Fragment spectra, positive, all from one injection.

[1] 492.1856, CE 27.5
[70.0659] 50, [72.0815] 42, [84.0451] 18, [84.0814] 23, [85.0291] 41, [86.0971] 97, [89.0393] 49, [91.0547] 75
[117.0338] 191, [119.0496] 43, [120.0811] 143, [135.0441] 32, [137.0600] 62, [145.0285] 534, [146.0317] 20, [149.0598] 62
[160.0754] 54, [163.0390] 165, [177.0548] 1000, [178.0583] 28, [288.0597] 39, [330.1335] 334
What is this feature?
Ion C24H30NO10+, likely [M+H]+ of C24H29NO10; structure open. Confidence 0.98.
Fragment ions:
- 70.0659 C4H8N+
- 72.0815 C4H10N+
- 85.0291 C4H5O2+
- 86.0971 C5H12N+
- 89.0393 C7H5+
- 91.0547 C7H7+
- 117.0338 C8H5O+
- 119.0496 C8H7O+
- 120.0811 C8H10N+
- 137.0600 C8H9O2+
- 145.0285 C9H5O2+
- 149.0598 C9H9O2+
- 160.0754 C10H10NO+
- 163.0390 C9H7O3+
- 177.0548 C10H9O3+
- 330.1335 C18H20NO5+

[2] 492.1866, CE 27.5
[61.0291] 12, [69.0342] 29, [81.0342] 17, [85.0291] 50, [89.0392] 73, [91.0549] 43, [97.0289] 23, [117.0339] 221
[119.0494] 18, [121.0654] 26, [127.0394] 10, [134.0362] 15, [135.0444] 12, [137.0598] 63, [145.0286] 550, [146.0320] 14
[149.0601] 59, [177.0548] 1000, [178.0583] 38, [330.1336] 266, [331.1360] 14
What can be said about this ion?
Ion C24H30NO10+, likely [M+H]+ of C24H29NO10; structure open. Confidence 0.97.
Fragment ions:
- 85.0291 C4H5O2+
- 89.0392 C7H5+
- 91.0549 C7H7+
- 117.0339 C8H5O+
- 137.0598 C8H9O2+
- 145.0286 C9H5O2+
- 149.0601 C9H9O2+
- 177.0548 C10H9O3+
- 330.1336 C18H20NO5+

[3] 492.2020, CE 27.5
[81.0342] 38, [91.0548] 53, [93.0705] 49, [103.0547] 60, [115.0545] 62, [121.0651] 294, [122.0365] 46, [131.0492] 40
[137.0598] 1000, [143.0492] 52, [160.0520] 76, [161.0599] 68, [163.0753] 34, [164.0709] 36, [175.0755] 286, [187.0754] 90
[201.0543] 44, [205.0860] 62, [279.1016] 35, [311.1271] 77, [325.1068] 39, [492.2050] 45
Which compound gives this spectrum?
Best ion formula, uncertain: C28H30NO7+. Confidence 0.83.
Fragment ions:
- 91.0548 C7H7+
- 93.0705 C7H9+
- 103.0547 C8H7+
- 115.0545 C9H7+
- 121.0651 C8H9O+
- 131.0492 C9H7O+
- 137.0598 C8H9O2+
- 143.0492 C10H7O+
- 161.0599 C10H9O2+
- 175.0755 C11H11O2+
- 187.0754 C12H11O2+
- 201.0543 C12H9O3+
- 205.0860 C12H13O3+
- 492.2050 precursor

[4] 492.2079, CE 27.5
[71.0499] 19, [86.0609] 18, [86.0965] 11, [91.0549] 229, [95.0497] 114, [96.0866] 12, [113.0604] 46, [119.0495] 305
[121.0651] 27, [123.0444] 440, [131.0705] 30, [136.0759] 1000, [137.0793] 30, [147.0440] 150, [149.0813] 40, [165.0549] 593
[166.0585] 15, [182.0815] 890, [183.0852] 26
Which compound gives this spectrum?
Formula only (level 4): ion C21H34NO12+; adduct uncertain.
Fragment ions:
- 91.0549 C7H7+
- 95.0497 C6H7O+
- 113.0604 C6H9O2+
- 119.0495 C8H7O+
- 123.0444 C7H7O2+
- 147.0440 C9H7O2+
- 149.0813 C6H13O4+
- 165.0549 C9H9O3+
- 182.0815 C9H12NO3+

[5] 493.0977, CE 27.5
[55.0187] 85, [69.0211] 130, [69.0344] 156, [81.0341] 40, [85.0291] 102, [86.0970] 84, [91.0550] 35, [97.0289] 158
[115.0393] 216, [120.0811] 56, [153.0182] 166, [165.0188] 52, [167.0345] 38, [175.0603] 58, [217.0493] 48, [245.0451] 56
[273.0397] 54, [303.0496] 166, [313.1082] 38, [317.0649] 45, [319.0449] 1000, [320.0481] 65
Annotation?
Ion C22H21O13+, likely [M+H]+ of C22H20O13; structure open. Likely class: Flavonoids. Confidence 0.97.
Fragment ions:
- 55.0187 C3H3O+
- 69.0344 C4H5O+
- 81.0341 C5H5O+
- 85.0291 C4H5O2+
- 97.0289 C5H5O2+
- 115.0393 C5H7O3+
- 153.0182 C7H5O4+
- 165.0188 C8H5O4+
- 175.0603 C7H11O5+
- 217.0493 C12H9O4+
- 245.0451 C13H9O5+
- 273.0397 C14H9O6+
- 303.0496 C15H11O7+
- 319.0449 C15H11O8+

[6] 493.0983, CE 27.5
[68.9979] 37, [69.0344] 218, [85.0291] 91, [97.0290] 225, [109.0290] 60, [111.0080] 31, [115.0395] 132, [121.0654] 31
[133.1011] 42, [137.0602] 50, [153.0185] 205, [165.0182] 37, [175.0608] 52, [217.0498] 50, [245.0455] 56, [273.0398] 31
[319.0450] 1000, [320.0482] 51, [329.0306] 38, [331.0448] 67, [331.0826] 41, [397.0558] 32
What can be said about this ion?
Ion C22H21O13+, likely [M+H]+ of C22H20O13; structure open. Confidence 0.99.
Fragment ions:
- 69.0344 C4H5O+
- 85.0291 C4H5O2+
- 97.0290 C5H5O2+
- 109.0290 C6H5O2+
- 115.0395 C5H7O3+
- 133.1011 C10H13+
- 137.0602 C8H9O2+
- 153.0185 C7H5O4+
- 175.0608 C7H11O5+
- 217.0498 C12H9O4+
- 245.0455 C13H9O5+
- 319.0450 C15H11O8+
- 331.0448 C16H11O8+
- 331.0826 C17H15O7+

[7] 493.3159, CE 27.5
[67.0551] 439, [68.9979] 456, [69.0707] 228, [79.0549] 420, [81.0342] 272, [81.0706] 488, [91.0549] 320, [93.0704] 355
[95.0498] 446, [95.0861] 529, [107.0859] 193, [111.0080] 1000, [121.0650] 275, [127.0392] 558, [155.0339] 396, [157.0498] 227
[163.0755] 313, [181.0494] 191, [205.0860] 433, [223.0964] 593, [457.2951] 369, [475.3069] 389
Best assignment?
Ion formula C28H45O7+; adduct and structure open. Confidence 0.94.
Fragment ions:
- 67.0551 C5H7+
- 68.9979 C3HO2+
- 69.0707 C5H9+
- 79.0549 C6H7+
- 81.0342 C5H5O+
- 81.0706 C6H9+
- 91.0549 C7H7+
- 93.0704 C7H9+
- 95.0498 C6H7O+
- 95.0861 C7H11+
- 107.0859 C8H11+
- 111.0080 C5H3O3+
- 121.0650 C8H9O+
- 127.0392 C6H7O3+
- 155.0339 C7H7O4+
- 157.0498 C7H9O4+
- 163.0755 C10H11O2+
- 181.0494 C9H9O4+
- 205.0860 C12H13O3+
- 223.0964 C12H15O4+
- 457.2951 C28H41O5+
- 475.3069 C28H43O6+

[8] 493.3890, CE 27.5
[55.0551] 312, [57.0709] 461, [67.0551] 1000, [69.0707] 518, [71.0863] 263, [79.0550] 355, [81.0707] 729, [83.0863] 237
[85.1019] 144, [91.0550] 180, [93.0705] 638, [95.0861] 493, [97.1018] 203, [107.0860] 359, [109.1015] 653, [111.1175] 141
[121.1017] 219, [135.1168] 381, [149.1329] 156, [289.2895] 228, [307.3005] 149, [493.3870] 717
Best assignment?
Ion formula C30H53O5+; adduct and structure open. Confidence 0.92.
Fragment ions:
- 55.0551 C4H7+
- 57.0709 C4H9+
- 67.0551 C5H7+
- 69.0707 C5H9+
- 71.0863 C5H11+
- 79.0550 C6H7+
- 81.0707 C6H9+
- 83.0863 C6H11+
- 85.1019 C6H13+
- 91.0550 C7H7+
- 93.0705 C7H9+
- 95.0861 C7H11+
- 97.1018 C7H13+
- 107.0860 C8H11+
- 109.1015 C8H13+
- 111.1175 C8H15+
- 121.1017 C9H13+
- 135.1168 C10H15+
- 149.1329 C11H17+
- 289.2895 C21H37+
- 307.3005 C21H39O+
- 493.3870 precursor

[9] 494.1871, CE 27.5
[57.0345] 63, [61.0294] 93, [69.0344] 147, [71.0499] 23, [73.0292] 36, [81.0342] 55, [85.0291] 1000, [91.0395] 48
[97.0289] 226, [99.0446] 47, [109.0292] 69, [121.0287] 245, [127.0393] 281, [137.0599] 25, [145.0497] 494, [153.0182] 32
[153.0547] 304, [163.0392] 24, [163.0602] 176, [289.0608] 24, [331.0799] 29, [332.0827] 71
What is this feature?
Ion C20H32NO13+, likely [M+NH4]+ of C20H28O13; structure open. Confidence 0.98.
Possible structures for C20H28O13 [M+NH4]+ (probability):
- 9% COC(=O)c1ccc(OC2OC(CO)C(O)C(O)C2OC2OC(CO)C(O)C(O)C2O)cc1
- 7% COC(=O)c1ccc(OC2OC(CO)C(OC3OC(CO)C(O)C(O)C3O)C(O)C2O)cc1
- 7% COC(=O)c1ccccc1OC1OC(COC2OC(CO)C(O)C(O)C2O)C(O)C(O)C1O (in silico)
- 4% COC(=O)c1ccccc1OC1OC(CO)C(O)C(O)C1OC1OC(CO)C(O)C(O)C1O
- 3% COC(=O)c1ccccc1OC1OC(CO)C(OC2OC(CO)C(O)C(O)C2O)C(O)C1O
- 70% other
Fragment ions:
- 57.0345 C3H5O+
- 61.0294 C2H5O2+
- 69.0344 C4H5O+
- 81.0342 C5H5O+
- 85.0291 C4H5O2+
- 91.0395 C3H7O3+
- 97.0289 C5H5O2+
- 99.0446 C5H7O2+
- 109.0292 C6H5O2+
- 121.0287 C7H5O2+
- 127.0393 C6H7O3+
- 145.0497 C6H9O4+
- 153.0547 C8H9O3+
- 163.0602 C6H11O5+
- 332.0827 C9H18NO12+

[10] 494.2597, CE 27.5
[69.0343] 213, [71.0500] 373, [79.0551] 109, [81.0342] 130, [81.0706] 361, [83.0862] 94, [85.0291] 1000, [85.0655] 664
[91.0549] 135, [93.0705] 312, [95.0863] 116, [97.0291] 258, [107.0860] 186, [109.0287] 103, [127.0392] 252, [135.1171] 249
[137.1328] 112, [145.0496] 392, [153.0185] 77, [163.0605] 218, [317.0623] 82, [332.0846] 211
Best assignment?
Ion C22H40NO11+, likely [M+NH4]+ of C22H36O11; structure open. Confidence 0.98.
Fragment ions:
- 69.0343 C4H5O+
- 71.0500 C4H7O+
- 79.0551 C6H7+
- 81.0342 C5H5O+
- 81.0706 C6H9+
- 83.0862 C6H11+
- 85.0291 C4H5O2+
- 85.0655 C5H9O+
- 91.0549 C7H7+
- 93.0705 C7H9+
- 95.0863 C7H11+
- 97.0291 C5H5O2+
- 107.0860 C8H11+
- 109.0287 C6H5O2+
- 127.0392 C6H7O3+
- 135.1171 C10H15+
- 137.1328 C10H17+
- 145.0496 C6H9O4+
- 153.0185 C7H5O4+
- 163.0605 C6H11O5+

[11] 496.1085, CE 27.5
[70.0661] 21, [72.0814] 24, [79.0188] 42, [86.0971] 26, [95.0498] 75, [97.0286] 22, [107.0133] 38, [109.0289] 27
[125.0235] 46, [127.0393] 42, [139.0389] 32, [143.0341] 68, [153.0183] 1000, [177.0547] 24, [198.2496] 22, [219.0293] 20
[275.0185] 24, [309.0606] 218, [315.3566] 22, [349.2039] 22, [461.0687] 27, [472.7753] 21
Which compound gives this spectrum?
Ion C21H22NO13+, likely [M+NH4]+ of C21H18O13; structure open. Confidence 1.00.
Possible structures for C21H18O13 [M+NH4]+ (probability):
- 23% O=C(O)C1=CC(O)C(OC(=O)c2cc(O)c(O)c(O)c2)C(OC(=O)c2cc(O)c(O)c(O)c2)C1
- 20% 3,5-Di-O-galloylshikimic acid, O=C(O)C1=CC(OC(=O)c2cc(O)c(O)c(O)c2)C(O)C(OC(=O)c2cc(O)c(O)c(O)c2)C1
- 6% O=C(O)C1=CC(OC(=O)c2cc(O)c(O)c(O)c2)(C(=O)c2cc(O)c(O)c(O)c2)C(O)C(O)C1
- 3% O=C(OC1CC2(O)CC(OC2=O)C1OC(=O)c1cc(O)c(O)c(O)c1)c1cc(O)c(O)c(O)c1
- 3% 3-O-Digalloylshikimic acid, O=C(O)C1=CC(O)C(O)C(OC(=O)c2cc(O)c(O)c(OC(=O)c3cc(O)c(O)c(O)c3)c2)C1
- 45% other
Fragment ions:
- 79.0188 C5H3O+
- 95.0498 C6H7O+
- 125.0235 C6H5O3+
- 127.0393 C6H7O3+
- 143.0341 C6H7O4+
- 153.0183 C7H5O4+
- 309.0606 C14H13O8+

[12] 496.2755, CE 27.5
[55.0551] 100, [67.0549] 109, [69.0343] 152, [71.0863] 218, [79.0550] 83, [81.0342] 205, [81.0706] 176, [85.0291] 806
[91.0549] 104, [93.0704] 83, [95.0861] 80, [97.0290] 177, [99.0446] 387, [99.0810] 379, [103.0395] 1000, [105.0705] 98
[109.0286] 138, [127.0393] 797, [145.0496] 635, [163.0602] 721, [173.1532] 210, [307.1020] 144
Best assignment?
Ion C22H42NO11+, likely [M+NH4]+ of C22H38O11; structure open. Confidence 0.94.
Fragment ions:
- 55.0551 C4H7+
- 67.0549 C5H7+
- 69.0343 C4H5O+
- 71.0863 C5H11+
- 79.0550 C6H7+
- 81.0342 C5H5O+
- 81.0706 C6H9+
- 85.0291 C4H5O2+
- 91.0549 C7H7+
- 93.0704 C7H9+
- 95.0861 C7H11+
- 97.0290 C5H5O2+
- 99.0446 C5H7O2+
- 99.0810 C6H11O+
- 103.0395 C4H7O3+
- 105.0705 C8H9+
- 109.0286 C6H5O2+
- 127.0393 C6H7O3+
- 145.0496 C6H9O4+
- 163.0602 C6H11O5+
- 173.1532 C10H21O2+
- 307.1020 C12H19O9+

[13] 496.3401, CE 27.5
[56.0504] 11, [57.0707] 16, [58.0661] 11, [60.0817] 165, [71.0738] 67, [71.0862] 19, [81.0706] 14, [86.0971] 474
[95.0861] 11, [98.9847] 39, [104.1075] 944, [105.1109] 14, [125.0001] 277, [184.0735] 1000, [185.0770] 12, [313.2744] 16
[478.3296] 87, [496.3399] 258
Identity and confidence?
Lipid: LPC 16:0 (C24H50NO7P, [M+H]+). The spectrum gives chain length, not branching or attachment site.
Fragment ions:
- 60.0817 C3H10N+
- 86.0971 C5H12N+
- 104.1075 C5H14NO+
- 125.0001 C2H6O4P+
- 184.0735 C5H15NO4P+
- 478.3296 C24H49NO6P+
- 496.3399 precursor

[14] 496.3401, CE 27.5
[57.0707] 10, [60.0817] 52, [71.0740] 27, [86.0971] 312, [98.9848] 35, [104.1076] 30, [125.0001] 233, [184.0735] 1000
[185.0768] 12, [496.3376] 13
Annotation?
Level 3: LPC 16:0 | C24H50NO7P | [M+H]+.
Fragment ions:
- 60.0817 C3H10N+
- 86.0971 C5H12N+
- 125.0001 C2H6O4P+
- 184.0735 C5H15NO4P+
- 496.3376 precursor

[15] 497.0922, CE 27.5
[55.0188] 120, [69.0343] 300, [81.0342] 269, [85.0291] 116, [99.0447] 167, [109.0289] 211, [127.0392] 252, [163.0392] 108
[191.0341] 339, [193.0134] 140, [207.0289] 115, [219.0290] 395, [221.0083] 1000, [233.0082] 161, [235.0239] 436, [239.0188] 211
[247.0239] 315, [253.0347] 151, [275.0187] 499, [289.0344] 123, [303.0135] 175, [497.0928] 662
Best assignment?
Ion formula C21H21O14+; adduct and structure open. Confidence 0.99.
Fragment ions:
- 55.0188 C3H3O+
- 69.0343 C4H5O+
- 81.0342 C5H5O+
- 85.0291 C4H5O2+
- 99.0447 C5H7O2+
- 109.0289 C6H5O2+
- 127.0392 C6H7O3+
- 163.0392 C9H7O3+
- 191.0341 C10H7O4+
- 193.0134 C9H5O5+
- 207.0289 C10H7O5+
- 219.0290 C11H7O5+
- 235.0239 C11H7O6+
- 239.0188 C10H7O7+
- 247.0239 C12H7O6+
- 253.0347 C11H9O7+
- 275.0187 C13H7O7+
- 289.0344 C14H9O7+
- 497.0928 precursor

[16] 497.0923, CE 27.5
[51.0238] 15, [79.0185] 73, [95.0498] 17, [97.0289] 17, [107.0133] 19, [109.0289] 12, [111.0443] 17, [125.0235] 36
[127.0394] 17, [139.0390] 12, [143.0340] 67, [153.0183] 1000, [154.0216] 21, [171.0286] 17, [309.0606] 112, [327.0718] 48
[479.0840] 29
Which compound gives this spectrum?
C21H20O14, seen as [M+H]+. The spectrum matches 3,4-di-O-galloylquinic acid, O=C(OC1CC(O)(C(=O)O)CC(O)C1OC(=O)c1cc(O)c(O)c(O)c1)c1cc(O)c(O)c(O)c1 (MSI level 2). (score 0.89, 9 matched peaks).
Fragment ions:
- 79.0185 C5H3O+
- 95.0498 C6H7O+
- 111.0443 C6H7O2+
- 125.0235 C6H5O3+ (*c1cc(O)c(O)c(O)c1)
- 127.0394 C6H7O3+ (*c1cc(O)c(O)c(O)c1)
- 139.0390 C7H7O3+
- 143.0340 C6H7O4+
- 153.0183 C7H5O4+ (*C(=O)c1cc(O)c(O)c(O)c1)
- 171.0286 C7H7O5+ (*OC(=O)c1cc(O)c(O)c(O)c1)

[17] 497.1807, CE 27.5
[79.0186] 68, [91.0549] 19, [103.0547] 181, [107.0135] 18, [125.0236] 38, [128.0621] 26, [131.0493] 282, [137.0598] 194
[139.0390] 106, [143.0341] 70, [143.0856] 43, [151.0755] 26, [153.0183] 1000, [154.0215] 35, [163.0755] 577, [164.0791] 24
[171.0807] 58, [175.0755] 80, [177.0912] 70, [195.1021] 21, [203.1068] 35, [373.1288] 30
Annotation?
Ion formula C27H29O9+; adduct and structure open. Confidence 0.94.
Fragment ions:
- 79.0186 C5H3O+
- 103.0547 C8H7+
- 131.0493 C9H7O+
- 137.0598 C8H9O2+
- 139.0390 C7H7O3+
- 143.0341 C6H7O4+
- 143.0856 C11H11+
- 153.0183 C7H5O4+
- 163.0755 C10H11O2+
- 171.0807 C12H11O+
- 175.0755 C11H11O2+
- 177.0912 C11H13O2+

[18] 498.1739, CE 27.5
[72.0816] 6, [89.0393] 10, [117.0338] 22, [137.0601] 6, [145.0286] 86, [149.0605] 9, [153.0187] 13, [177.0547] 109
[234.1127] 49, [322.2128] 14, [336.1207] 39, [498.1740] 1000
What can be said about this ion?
Ion C24H29NNaO9+, likely [M+Na]+ of C24H29NO9; structure open. Likely class: Organooxygen compounds. Confidence 0.95.
Possible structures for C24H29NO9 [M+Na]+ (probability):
- 48% N-feruloyl tyramine-4-O-glucoside, COc1cc(C=CC(=O)NCCc2ccc(OC3OC(CO)C(O)C(O)C3O)cc2)ccc1O
- 6% COc1cc(C=CC(=O)NCCc2ccc(O)cc2)ccc1OC1OC(CO)C(O)C(O)C1O
- 46% other
Fragment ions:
- 72.0816 C4H10N+
- 89.0393 C7H5+
- 117.0338 C8H5O+
- 137.0601 C8H9O2+
- 145.0286 C9H5O2+
- 149.0605 C9H9O2+
- 153.0187 C7H5O4+
- 177.0547 C10H9O3+
- 234.1127 C13H16NO3+
- 336.1207 C18H19NNaO4+
- 498.1740 precursor

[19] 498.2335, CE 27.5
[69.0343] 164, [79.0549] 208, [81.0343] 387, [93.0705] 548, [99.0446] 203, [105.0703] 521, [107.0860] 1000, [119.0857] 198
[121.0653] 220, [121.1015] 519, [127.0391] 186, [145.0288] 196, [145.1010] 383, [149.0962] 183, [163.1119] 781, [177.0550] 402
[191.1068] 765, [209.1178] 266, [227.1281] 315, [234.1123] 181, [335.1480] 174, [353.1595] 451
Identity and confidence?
Ion C24H36NO10+, likely [M+NH4]+ of C24H32O10; structure open. Confidence 0.99.
Fragment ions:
- 69.0343 C4H5O+
- 79.0549 C6H7+
- 81.0343 C5H5O+
- 93.0705 C7H9+
- 99.0446 C5H7O2+
- 105.0703 C8H9+
- 107.0860 C8H11+
- 119.0857 C9H11+
- 121.0653 C8H9O+
- 121.1015 C9H13+
- 127.0391 C6H7O3+
- 145.0288 C9H5O2+
- 145.1010 C11H13+
- 149.0962 C10H13O+
- 163.1119 C11H15O+
- 177.0550 C10H9O3+
- 191.1068 C12H15O2+
- 209.1178 C12H17O3+
- 227.1281 C12H19O4+
- 234.1123 C13H16NO3+
- 353.1595 C18H25O7+

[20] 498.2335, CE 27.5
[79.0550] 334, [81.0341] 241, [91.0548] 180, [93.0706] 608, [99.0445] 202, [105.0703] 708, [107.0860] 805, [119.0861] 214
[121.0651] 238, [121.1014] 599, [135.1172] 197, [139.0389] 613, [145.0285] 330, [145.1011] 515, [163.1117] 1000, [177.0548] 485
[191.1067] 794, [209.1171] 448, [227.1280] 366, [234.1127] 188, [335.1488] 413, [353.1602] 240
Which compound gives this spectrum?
Ion C24H36NO10+, likely [M+NH4]+ of C24H32O10; structure open. Confidence 0.99.
Fragment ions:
- 79.0550 C6H7+
- 81.0341 C5H5O+
- 91.0548 C7H7+
- 93.0706 C7H9+
- 99.0445 C5H7O2+
- 105.0703 C8H9+
- 107.0860 C8H11+
- 119.0861 C9H11+
- 121.0651 C8H9O+
- 121.1014 C9H13+
- 135.1172 C10H15+
- 139.0389 C7H7O3+
- 145.0285 C9H5O2+
- 145.1011 C11H13+
- 163.1117 C11H15O+
- 177.0548 C10H9O3+
- 191.1067 C12H15O2+
- 209.1171 C12H17O3+
- 227.1280 C12H19O4+
- 234.1127 C13H16NO3+
- 335.1488 C18H23O6+
- 353.1602 C18H25O7+

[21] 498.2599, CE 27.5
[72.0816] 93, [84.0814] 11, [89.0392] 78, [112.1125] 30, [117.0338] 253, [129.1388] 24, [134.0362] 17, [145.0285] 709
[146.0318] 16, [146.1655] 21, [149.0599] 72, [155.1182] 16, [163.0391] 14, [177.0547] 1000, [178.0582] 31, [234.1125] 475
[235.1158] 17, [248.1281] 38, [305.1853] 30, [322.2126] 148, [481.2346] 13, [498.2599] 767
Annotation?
Formula C27H35N3O6, ion [M+H]+. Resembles Di-feruloyl-spermidine (COc1cc(C=CC(=O)NCCCCNCCCNC(=O)C=Cc2ccc(O)c(OC)c2)ccc1O) but not peak for peak; possibly an isomer. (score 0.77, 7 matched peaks).
Fragment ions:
- 145.0285 C9H5O2+
- 146.1655 C7H20N3+
- 177.0547 C10H9O3+
- 234.1125 C13H16NO3+
- 322.2126 C17H28N3O3+
- 498.2599 precursor

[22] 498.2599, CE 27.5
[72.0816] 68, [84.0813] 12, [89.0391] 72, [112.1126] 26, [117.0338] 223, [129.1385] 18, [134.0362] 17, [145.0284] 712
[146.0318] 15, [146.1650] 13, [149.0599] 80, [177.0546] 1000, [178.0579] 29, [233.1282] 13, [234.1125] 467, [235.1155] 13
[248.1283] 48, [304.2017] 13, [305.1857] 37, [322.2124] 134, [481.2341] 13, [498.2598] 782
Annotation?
[M+H]+ of C27H35N3O6. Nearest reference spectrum Di-feruloyl-spermidine, COc1cc(C=CC(=O)NCCCCNCCCNC(=O)C=Cc2ccc(O)c(OC)c2)ccc1O; the fit is partial, so an isomer is as likely. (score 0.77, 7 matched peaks).
Fragment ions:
- 145.0284 C9H5O2+
- 146.1650 C7H20N3+
- 177.0546 C10H9O3+
- 234.1125 C13H16NO3+
- 305.1857 C17H25N2O3+
- 322.2124 C17H28N3O3+
- 498.2598 precursor

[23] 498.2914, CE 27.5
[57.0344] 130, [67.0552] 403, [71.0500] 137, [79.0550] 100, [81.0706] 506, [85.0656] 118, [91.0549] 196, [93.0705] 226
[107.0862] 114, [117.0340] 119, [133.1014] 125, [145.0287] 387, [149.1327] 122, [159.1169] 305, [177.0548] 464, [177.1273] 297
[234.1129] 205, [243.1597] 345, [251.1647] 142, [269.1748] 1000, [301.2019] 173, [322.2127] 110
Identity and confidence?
Ion formula C22H44NO11+; adduct and structure open. Confidence 0.96.
Fragment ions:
- 57.0344 C3H5O+
- 67.0552 C5H7+
- 71.0500 C4H7O+
- 79.0550 C6H7+
- 81.0706 C6H9+
- 85.0656 C5H9O+
- 91.0549 C7H7+
- 93.0705 C7H9+
- 107.0862 C8H11+
- 117.0340 C8H5O+
- 133.1014 C10H13+
- 145.0287 C9H5O2+
- 149.1327 C11H17+
- 159.1169 C12H15+
- 177.0548 C10H9O3+
- 177.1273 C12H17O+
- 234.1129 C13H16NO3+
- 243.1597 C13H23O4+
- 251.1647 C15H23O3+
- 269.1748 C15H25O4+
- 301.2019 C16H29O5+

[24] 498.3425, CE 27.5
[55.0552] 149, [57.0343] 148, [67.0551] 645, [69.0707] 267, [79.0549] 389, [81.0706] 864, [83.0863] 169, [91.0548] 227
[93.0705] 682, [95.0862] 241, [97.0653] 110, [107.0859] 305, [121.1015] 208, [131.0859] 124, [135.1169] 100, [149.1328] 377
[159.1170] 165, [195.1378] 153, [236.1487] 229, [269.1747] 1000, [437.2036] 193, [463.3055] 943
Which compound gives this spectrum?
Ion formula C27H48NO7+; adduct and structure open. Confidence 1.00.
Fragment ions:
- 55.0552 C4H7+
- 57.0343 C3H5O+
- 67.0551 C5H7+
- 69.0707 C5H9+
- 79.0549 C6H7+
- 81.0706 C6H9+
- 83.0863 C6H11+
- 91.0548 C7H7+
- 93.0705 C7H9+
- 95.0862 C7H11+
- 97.0653 C6H9O+
- 107.0859 C8H11+
- 121.1015 C9H13+
- 131.0859 C10H11+
- 135.1169 C10H15+
- 149.1328 C11H17+
- 159.1170 C12H15+
- 195.1378 C12H19O2+
- 236.1487 C10H22NO5+
- 269.1747 C15H25O4+
- 463.3055 C27H43O6+

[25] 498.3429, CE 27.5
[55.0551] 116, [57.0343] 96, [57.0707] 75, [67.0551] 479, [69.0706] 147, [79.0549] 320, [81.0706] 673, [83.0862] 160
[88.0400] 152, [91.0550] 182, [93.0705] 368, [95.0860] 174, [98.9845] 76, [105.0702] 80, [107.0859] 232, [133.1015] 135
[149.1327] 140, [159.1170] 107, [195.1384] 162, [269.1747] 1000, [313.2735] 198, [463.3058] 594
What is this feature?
Ion C27H48NO7+, likely [M+NH4]+ of C27H44O7; structure open. Confidence 0.97.
Fragment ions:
- 55.0551 C4H7+
- 57.0343 C3H5O+
- 57.0707 C4H9+
- 67.0551 C5H7+
- 69.0706 C5H9+
- 79.0549 C6H7+
- 81.0706 C6H9+
- 83.0862 C6H11+
- 91.0550 C7H7+
- 93.0705 C7H9+
- 95.0860 C7H11+
- 105.0702 C8H9+
- 107.0859 C8H11+
- 133.1015 C10H13+
- 149.1327 C11H17+
- 159.1170 C12H15+
- 195.1384 C12H19O2+
- 269.1747 C15H25O4+
- 313.2735 C19H37O3+
- 463.3058 C27H43O6+

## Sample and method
Source given for the study: Persicaria chinensis
MS platform: Q Exactive
Study: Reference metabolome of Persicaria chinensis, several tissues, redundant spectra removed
